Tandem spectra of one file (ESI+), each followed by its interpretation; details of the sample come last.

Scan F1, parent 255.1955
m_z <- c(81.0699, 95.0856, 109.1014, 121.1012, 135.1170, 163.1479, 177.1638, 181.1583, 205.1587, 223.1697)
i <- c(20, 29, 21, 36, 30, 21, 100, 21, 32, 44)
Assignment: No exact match. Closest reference: Methyl jasmonate, CCC=CCC1C(=O)CCC1CC(=O)OC ([M+H]+ 225.1485), shifted by +30.0470 (+C2H6). So [M+H]+ of C15H26O3. The scaffold is a hypothesis. Retention 20.6 min.
Annotated peaks: m/z 81.0699 C6H9+; m/z 95.0856 C7H11+; m/z 109.1014 C8H13+; m/z 121.1012 C9H13+; m/z 135.1170 C10H15+; m/z 163.1479 C12H19+ loss of C3H8O3; m/z 177.1638 C13H21+ loss of C2H6O3; m/z 181.1583 C12H21O+ loss of C3H6O2; m/z 205.1587 C14H21O+ loss of CH6O2; m/z 223.1697 C14H23O2+ loss of CH4O

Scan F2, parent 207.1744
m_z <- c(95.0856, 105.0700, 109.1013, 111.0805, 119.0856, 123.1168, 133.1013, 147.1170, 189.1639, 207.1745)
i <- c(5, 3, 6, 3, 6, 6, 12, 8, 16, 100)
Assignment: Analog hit: b-Caryophyllene oxide | C=C1CCC2OC2(C)CCC2C1CC2(C)C | [M+H]+ | delta -14.0157 | -CH2. Ion C14H23O+, neutral C14H22O. Reads as one CH2 fewer (demethylated form or lower homolog). The link is tentative. Retention 20.6 min.
Annotated peaks: m/z 95.0856 C7H11+; m/z 105.0700 C8H9+; m/z 109.1013 C8H13+ loss of C6H10O; m/z 111.0805 C7H11O+ loss of C7H12; m/z 119.0856 C9H11+ loss of C5H12O; m/z 123.1168 C9H15+ loss of C5H8O; m/z 133.1013 C10H13+ loss of C4H10O; m/z 147.1170 C11H15+ loss of C3H8O; m/z 189.1639 C14H21+ loss of H2O; m/z 207.1745 C14H23O+ precursor

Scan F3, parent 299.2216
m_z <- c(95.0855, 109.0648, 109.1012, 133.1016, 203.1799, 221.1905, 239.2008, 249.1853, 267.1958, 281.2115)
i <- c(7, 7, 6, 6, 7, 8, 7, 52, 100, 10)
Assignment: Likely formula C17H30O4 ([M+H]+, ion C17H31O4+). Retention 20.7 min.
Annotated peaks: m/z 95.0855 C7H11+; m/z 109.0648 C7H9O+; m/z 109.1012 C8H13+; m/z 133.1016 C10H13+; m/z 203.1799 C15H23+ loss of C2H8O4; m/z 221.1905 C15H25O+ loss of C2H6O3; m/z 239.2008 C15H27O2+ loss of C2H4O2; m/z 249.1853 C16H25O2+ loss of CH6O2; m/z 267.1958 C16H27O3+ loss of CH4O; m/z 281.2115 C17H29O3+ loss of H2O

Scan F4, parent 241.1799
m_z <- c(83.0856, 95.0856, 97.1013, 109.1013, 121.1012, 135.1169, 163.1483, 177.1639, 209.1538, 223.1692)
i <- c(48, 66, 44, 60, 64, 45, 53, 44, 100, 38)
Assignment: Composition C14H25O3+; not identified further. Retention 20.7 min.
Annotated peaks: m/z 83.0856 C6H11+; m/z 95.0856 C7H11+; m/z 97.1013 C7H13+; m/z 109.1013 C8H13+; m/z 121.1012 C9H13+; m/z 135.1169 C10H15+; m/z 163.1483 C12H19+ loss of C2H6O3; m/z 177.1639 C13H21+ loss of CH2O2 + H2O; m/z 209.1538 C13H21O2+ loss of CH4O; m/z 223.1692 C14H23O2+ loss of H2O

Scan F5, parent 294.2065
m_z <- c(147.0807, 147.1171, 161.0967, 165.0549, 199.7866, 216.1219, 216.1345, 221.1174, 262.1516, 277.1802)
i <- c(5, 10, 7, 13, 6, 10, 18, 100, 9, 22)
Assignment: Composition C17H28NO3+; not identified further. Retention 20.7 min.
Annotated peaks: m/z 147.0807 C10H11O+; m/z 147.1171 C11H15+; m/z 161.0967 C11H13O+; m/z 165.0549 C9H9O3+; m/z 221.1174 C13H17O3+ loss of C4H11N; m/z 277.1802 C17H25O3+ loss of NH3

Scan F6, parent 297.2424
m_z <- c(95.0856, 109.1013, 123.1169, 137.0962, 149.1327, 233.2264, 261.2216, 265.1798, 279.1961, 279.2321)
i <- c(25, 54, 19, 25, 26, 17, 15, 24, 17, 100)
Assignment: Composition C18H33O3+; not identified further. Retention 20.8 min.
Annotated peaks: m/z 95.0856 C7H11+; m/z 109.1013 C8H13+; m/z 123.1169 C9H15+; m/z 137.0962 C9H13O+; m/z 149.1327 C11H17+; m/z 233.2264 C17H29+ loss of CH2O2 + H2O; m/z 261.2216 C18H29O+ loss of 2 H2O; m/z 279.2321 C18H31O2+ loss of H2O

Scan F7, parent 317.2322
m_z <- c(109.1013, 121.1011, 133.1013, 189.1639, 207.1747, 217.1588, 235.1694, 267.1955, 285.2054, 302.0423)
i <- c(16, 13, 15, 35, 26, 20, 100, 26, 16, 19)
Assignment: Likely formula C17H32O5 ([M+H]+, ion C17H33O5+). Retention 20.8 min.
Annotated peaks: m/z 109.1013 C8H13+; m/z 121.1011 C9H13+; m/z 133.1013 C10H13+; m/z 189.1639 C14H21+; m/z 207.1747 C14H23O+; m/z 217.1588 C15H21O+; m/z 235.1694 C15H23O2+ loss of C2H10O3; m/z 267.1955 C16H27O3+ loss of CH6O2; m/z 285.2054 C16H29O4+ loss of CH4O

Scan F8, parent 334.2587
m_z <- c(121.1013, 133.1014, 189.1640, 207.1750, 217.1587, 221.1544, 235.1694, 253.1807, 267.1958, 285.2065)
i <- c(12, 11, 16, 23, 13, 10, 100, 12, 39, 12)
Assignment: Likely formula C17H32O5 ([M+NH4]+, ion C17H36NO5+). Retention 20.9 min.
Annotated peaks: m/z 121.1013 C9H13+; m/z 133.1014 C10H13+; m/z 189.1640 C14H21+; m/z 207.1750 C14H23O+; m/z 217.1587 C15H21O+; m/z 221.1544 C14H21O2+; m/z 235.1694 C15H23O2+ loss of C2H13NO3; m/z 253.1807 C15H25O3+ loss of C2H11NO2; m/z 267.1958 C16H27O3+ loss of CH9NO2; m/z 285.2065 C16H29O4+ loss of CH7NO

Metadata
Listed for the study as a whole: Synechococcus, environmental samples
Acquired on: Q Exactive HF
Preparation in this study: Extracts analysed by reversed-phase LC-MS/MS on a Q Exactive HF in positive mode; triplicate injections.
Sample metadata: material: marine dissolved organic matter; method: positive mode LC-MS/MS, Q Exactive HF
Data set: DOM Interlab-LCMS 2021 - Lab24
